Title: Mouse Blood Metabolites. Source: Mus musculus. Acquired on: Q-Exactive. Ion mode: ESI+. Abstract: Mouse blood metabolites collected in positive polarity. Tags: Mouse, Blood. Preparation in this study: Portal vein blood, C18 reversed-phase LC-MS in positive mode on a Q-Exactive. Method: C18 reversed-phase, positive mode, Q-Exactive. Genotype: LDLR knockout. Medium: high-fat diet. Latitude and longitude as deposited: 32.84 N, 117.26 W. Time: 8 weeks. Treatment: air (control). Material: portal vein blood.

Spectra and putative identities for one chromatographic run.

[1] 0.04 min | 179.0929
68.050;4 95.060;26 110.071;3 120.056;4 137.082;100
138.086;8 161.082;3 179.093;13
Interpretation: Ion formula C8H11N4O+; adduct and structure open. Estimated probability 1.00.
Peak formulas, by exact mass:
179.093 C8H11N4O+ precursor
137.082 C6H9N4+
95.060 C5H7N2+
68.050 C4H6N+

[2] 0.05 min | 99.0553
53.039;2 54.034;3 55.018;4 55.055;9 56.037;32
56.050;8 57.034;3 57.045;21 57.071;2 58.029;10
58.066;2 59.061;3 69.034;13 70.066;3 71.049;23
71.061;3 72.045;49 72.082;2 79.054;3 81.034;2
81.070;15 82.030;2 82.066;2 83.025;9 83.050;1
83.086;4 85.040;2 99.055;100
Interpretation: Ion C4H7N2O+, likely [M+H]+ of C4H6N2O; structure open. Estimated probability 0.89.
Peak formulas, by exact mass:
99.055 C4H7N2O+ precursor
85.040 C3H5N2O+
83.025 C3H3N2O+
82.030 C4H4NO+
72.045 C3H6NO+
71.061 C3H7N2+
58.029 C2H4NO+
57.045 C2H5N2+
57.034 C3H5O+
56.050 C3H6N+
55.018 C3H3O+
54.034 C3H4N+

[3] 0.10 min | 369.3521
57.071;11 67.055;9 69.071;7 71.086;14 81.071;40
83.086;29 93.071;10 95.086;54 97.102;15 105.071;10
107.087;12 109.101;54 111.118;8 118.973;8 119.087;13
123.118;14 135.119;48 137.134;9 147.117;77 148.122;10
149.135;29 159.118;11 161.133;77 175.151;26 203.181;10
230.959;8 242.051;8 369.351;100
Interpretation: Ion formula C27H45+; adduct and structure open. Estimated probability 1.00.
Peak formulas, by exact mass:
369.351 C27H45+ precursor
161.133 C12H17+
147.117 C11H15+
119.087 C9H11+
111.118 C8H15+
109.101 C8H13+
107.087 C8H11+
105.071 C8H9+
97.102 C7H13+
95.086 C7H11+
93.071 C7H9+
83.086 C6H11+
81.071 C6H9+
71.086 C5H11+
69.071 C5H9+
67.055 C5H7+
57.071 C4H9+

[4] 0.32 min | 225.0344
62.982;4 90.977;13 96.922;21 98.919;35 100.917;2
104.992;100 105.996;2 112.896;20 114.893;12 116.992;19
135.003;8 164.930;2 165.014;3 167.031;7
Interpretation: Not annotated.

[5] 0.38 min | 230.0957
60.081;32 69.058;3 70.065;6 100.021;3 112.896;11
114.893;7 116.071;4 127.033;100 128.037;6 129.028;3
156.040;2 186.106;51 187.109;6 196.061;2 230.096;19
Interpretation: [M+H]+ of Ergothioneine (C9H15N3O2S); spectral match. C[N+](C)(C)C(Cc1cnc([S-])[nH]1)C(=O)O.
Peak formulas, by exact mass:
230.096 C9H16N3O2S+ precursor
186.106 C8H16N3S+
127.033 C5H7N2S+
100.021 C4H6NS+
60.081 C3H10N+ protonated trimethylamine

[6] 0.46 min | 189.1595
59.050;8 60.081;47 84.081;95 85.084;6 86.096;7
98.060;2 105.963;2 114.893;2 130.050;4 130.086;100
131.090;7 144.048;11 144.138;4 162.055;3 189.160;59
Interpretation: Neutral formula C9H20N2O2 ([M+H]+); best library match Nepsilon,nepsilon,nepsilon-trimethyllysine, SMILES C(CCC(N)C(=O)[O-])C[N+](C)(C)C.
Peak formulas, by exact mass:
189.160 C9H21N2O2+ precursor
144.138 C8H18NO+
130.086 C6H12NO2+
86.096 C5H12N+
84.081 C5H10N+
60.081 C3H10N+ protonated trimethylamine

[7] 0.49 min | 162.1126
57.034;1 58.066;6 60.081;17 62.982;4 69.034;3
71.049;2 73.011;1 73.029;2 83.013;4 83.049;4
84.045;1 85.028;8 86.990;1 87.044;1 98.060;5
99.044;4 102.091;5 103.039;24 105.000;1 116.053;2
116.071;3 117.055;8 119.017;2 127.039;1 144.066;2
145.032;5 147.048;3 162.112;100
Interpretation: Ion formula C7H16NO3+; adduct and structure open. Estimated probability 1.00.
Peak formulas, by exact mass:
162.112 C7H16NO3+ precursor
117.055 C5H9O3+
116.071 C5H10NO2+
103.039 C4H7O3+
102.091 C5H12NO+
99.044 C5H7O2+
98.060 C5H8NO+
87.044 C4H7O2+
85.028 C4H5O2+
84.045 C4H6NO+
83.049 C5H7O+
83.013 C4H3O2+
73.029 C3H5O2+
71.049 C4H7O+
69.034 C4H5O+
60.081 C3H10N+
58.066 C3H8N+
57.034 C3H5O+

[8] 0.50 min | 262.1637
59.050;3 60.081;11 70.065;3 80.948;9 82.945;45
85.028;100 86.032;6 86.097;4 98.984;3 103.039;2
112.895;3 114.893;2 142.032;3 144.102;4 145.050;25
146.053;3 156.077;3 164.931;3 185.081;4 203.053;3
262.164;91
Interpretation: Lipid: CAR 5:0;O (C12H23NO5, [M+H]+). Only the carbons, unsaturation and extra oxygens of the chain are known.
Peak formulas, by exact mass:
262.164 C12H24NO5+ precursor
185.081 C9H13O4+
145.050 C6H9O4+
144.102 C7H14NO2+
85.028 C4H5O2+
60.081 C3H10N+

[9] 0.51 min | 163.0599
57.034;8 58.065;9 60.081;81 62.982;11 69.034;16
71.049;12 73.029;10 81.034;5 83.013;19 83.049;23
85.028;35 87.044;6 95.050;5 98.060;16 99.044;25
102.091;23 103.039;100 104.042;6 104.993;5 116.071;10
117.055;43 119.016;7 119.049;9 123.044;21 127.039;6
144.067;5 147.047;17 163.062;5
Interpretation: Ion formula C6H11O5+; adduct and structure open. Estimated probability 1.00.
Peak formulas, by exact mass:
163.062 C6H11O5+ precursor
127.039 C6H7O3+
117.055 C5H9O3+
103.039 C4H7O3+
99.044 C5H7O2+
87.044 C4H7O2+
85.028 C4H5O2+
83.049 C5H7O+
83.013 C4H3O2+
81.034 C5H5O+
73.029 C3H5O2+
71.049 C4H7O+
69.034 C4H5O+
57.034 C3H5O+

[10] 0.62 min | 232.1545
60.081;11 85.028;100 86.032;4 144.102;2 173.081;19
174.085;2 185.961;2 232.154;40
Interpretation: [M+H]+ of CAR 4:0, C11H21NO4; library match, given at the level the spectrum supports. Branching and the place of the chain on the backbone are not determined.
Peak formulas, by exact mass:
232.154 C11H22NO4+ precursor
173.081 C8H13O4+
144.102 C7H14NO2+
85.028 C4H5O2+
60.081 C3H10N+

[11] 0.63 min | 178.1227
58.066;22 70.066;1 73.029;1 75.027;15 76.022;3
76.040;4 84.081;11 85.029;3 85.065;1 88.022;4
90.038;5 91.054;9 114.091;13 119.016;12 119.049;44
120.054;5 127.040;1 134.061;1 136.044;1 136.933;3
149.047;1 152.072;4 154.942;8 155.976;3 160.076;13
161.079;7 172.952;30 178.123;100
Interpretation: Ion formula C11H16NO+; adduct and structure open. Estimated probability 0.99.
Ranked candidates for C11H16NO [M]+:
(2-formylphenyl)methyl-trimethylazanium, C[N+](C)(C)Cc1ccccc1C=O, p=0.28
(3-formylphenyl)methyl-trimethylazanium, C[N+](C)(C)Cc1cccc(C=O)c1, p=0.22
trimethyl(phenacyl)azanium, C[N+](C)(C)CC(=O)c1ccccc1, p=0.10
not listed, p=0.40
Peak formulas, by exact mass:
178.123 C11H16NO+ precursor
119.049 C8H7O+
114.091 C6H12NO+
91.054 C7H7+
84.081 C5H10N+
58.066 C3H8N+

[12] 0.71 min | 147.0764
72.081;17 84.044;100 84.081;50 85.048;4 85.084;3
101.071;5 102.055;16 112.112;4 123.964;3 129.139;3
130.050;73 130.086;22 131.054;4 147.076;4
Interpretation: C5H10N2O3, seen as [M+H]+; assigned to Glutamine, NC(=O)CCC(N)C(=O)O. Estimated probability 0.92.
Ranked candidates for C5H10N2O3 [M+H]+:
Glutamine, NC(=O)CCC(N)C(=O)O, p=0.92
not listed, p=0.08
Peak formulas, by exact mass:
147.076 C5H11N2O3+ precursor
130.050 C5H8NO3+
102.055 C4H8NO2+
101.071 C4H9N2O+
84.044 C4H6NO+
72.081 C4H10N+

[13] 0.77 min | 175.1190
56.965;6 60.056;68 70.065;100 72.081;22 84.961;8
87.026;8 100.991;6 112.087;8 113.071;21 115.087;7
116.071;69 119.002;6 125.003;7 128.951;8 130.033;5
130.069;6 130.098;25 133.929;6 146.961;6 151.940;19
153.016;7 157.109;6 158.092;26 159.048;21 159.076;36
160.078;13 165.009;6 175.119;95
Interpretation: Formula C6H14N4O2, ion [M+H]+. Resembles Arginine (N=C(N)NCCCC(N)C(=O)O) but not peak for peak; possibly an isomer.
Peak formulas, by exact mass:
175.119 C6H15N4O2+ precursor
158.092 C6H12N3O2+
157.109 C6H13N4O+
130.098 C5H12N3O+
116.071 C5H10NO2+
115.087 C5H11N2O+
113.071 C5H9N2O+
112.087 C5H10N3+
72.081 C4H10N+
70.065 C4H8N+

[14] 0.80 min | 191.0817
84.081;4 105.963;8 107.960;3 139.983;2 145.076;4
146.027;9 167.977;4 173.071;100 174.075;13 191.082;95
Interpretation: Ion C10H11N2O2+, likely [M+H]+ of C10H10N2O2; structure open. Estimated probability 0.95.
Ranked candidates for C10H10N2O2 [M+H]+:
Procodazole, O=C(O)CCc1nc2ccccc2[nH]1, p=0.25
2-[(1S)-1-hydroxyethyl]-1H-quinazolin-4-one, CC(O)c1nc(O)c2ccccc2n1, p=0.03
not listed, p=0.72
Peak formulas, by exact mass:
191.082 C10H11N2O2+ precursor
173.071 C10H9N2O+

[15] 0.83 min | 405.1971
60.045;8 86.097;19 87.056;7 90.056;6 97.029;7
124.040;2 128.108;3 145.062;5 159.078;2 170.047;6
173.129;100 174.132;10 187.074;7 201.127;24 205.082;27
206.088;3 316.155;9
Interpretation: Ion C16H29N4O8+, likely [M+H]+ of C16H28N4O8; structure open. Likely class: Polypeptides. Estimated probability 0.99.
Ranked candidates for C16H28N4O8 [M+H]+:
CC(C)CC(NC(=O)C(N)CO)C(=O)NC(CC(=O)O)C(=O)NC(C)C(=O)O (in silico), p=0.17
not listed, p=0.83
Peak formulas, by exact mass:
205.082 C7H13N2O5+
201.127 C14H17O+
173.129 C8H17N2O2+
97.029 C5H5O2+
90.056 C3H8NO2+
87.056 C3H7N2O+
86.097 C5H12N+
60.045 C2H6NO+

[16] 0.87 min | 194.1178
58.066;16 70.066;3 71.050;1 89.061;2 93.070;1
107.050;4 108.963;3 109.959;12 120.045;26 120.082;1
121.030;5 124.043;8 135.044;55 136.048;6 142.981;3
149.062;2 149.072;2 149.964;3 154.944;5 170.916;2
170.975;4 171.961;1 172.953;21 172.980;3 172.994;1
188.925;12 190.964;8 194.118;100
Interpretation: Ion formula C11H16NO2+; adduct and structure open. Estimated probability 0.99.
Peak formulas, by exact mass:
194.118 C11H16NO2+ precursor
135.044 C8H7O2+
120.045 C7H6NO+
107.050 C7H7O+
70.066 C4H8N+
58.066 C3H8N+

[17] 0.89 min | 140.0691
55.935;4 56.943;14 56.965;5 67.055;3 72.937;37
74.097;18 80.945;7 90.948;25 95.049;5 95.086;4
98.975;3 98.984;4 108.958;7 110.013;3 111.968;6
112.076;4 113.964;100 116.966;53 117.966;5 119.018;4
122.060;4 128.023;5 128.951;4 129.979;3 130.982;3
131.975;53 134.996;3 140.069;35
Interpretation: Unassigned.

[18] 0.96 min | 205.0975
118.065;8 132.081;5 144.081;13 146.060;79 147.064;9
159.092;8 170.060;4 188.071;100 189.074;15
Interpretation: [M+H]+, C11H12N2O2, NC(Cc1c[nH]c2ccccc12)C(=O)O, Tryptophan [level 2] Alternative with the same formula: O=C(O)CNCc1c[nH]c2ccccc12.
Peak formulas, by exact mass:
188.071 C11H10NO2+
170.060 C11H8NO+
159.092 C10H11N2+
146.060 C9H8NO+
144.081 C10H10N+
132.081 C9H10N+
118.065 C8H8N+

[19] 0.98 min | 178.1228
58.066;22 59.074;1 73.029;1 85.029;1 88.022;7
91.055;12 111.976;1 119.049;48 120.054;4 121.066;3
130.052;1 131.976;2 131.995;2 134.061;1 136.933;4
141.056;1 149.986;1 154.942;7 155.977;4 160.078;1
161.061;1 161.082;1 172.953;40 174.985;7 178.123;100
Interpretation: Ion formula C11H16NO+; adduct and structure open. Estimated probability 0.99.
Ranked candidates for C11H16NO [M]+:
(2-formylphenyl)methyl-trimethylazanium, C[N+](C)(C)Cc1ccccc1C=O, p=0.28
(3-formylphenyl)methyl-trimethylazanium, C[N+](C)(C)Cc1cccc(C=O)c1, p=0.22
trimethyl(phenacyl)azanium, C[N+](C)(C)CC(=O)c1ccccc1, p=0.10
not listed, p=0.40
Peak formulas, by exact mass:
178.123 C11H16NO+ precursor
121.066 C8H9O+
119.049 C8H7O+
91.055 C7H7+
58.066 C3H8N+

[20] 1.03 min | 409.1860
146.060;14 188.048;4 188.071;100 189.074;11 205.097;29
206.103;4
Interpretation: Ion formula C22H25N4O4+; adduct and structure open. Estimated probability 0.99.
Ranked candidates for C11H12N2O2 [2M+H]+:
Tryptophan, NC(Cc1c[nH]c2ccccc12)C(=O)O, p=0.30
not listed, p=0.70
Peak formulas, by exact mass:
205.097 C11H13N2O2+
188.071 C11H10NO2+
146.060 C9H8NO+

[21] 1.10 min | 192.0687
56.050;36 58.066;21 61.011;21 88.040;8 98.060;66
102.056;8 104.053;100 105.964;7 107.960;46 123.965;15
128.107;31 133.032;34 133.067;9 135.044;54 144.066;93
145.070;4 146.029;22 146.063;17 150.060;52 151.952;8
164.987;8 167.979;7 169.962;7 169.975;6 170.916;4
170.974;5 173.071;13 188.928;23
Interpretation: Tentative: N-acetyl-dl-methionine (C7H13NO3S, [M+H]+), CSCCC(NC(C)=O)C(=O)O, or a close isomer.
Peak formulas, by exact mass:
146.063 C6H12NOS+
144.066 C6H10NO3+
133.032 C5H9O2S+
128.107 C7H14NO+
104.053 C4H10NS+
102.056 C4H8NO2+
98.060 C5H8NO+
88.040 C3H6NO2+
61.011 C2H5S+
58.066 C3H8N+
56.050 C3H6N+

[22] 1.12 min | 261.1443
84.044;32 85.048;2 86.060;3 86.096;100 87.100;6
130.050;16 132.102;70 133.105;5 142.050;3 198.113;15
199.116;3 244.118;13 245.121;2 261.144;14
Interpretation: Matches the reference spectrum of gamma-Glutamylleucine. Formula C11H20N2O5, ion [M+H]+, structure CC(C)CC(NC(=O)CCC(N)C(=O)O)C(=O)O. Regioisomers cannot be ruled out by MS2.
Peak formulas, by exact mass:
261.144 C11H21N2O5+ precursor
244.118 C11H18NO5+
198.113 C10H16NO3+
142.050 C6H8NO3+
132.102 C6H14NO2+
130.050 C5H8NO3+
86.096 C5H12N+
86.060 C4H8NO+
84.044 C4H6NO+
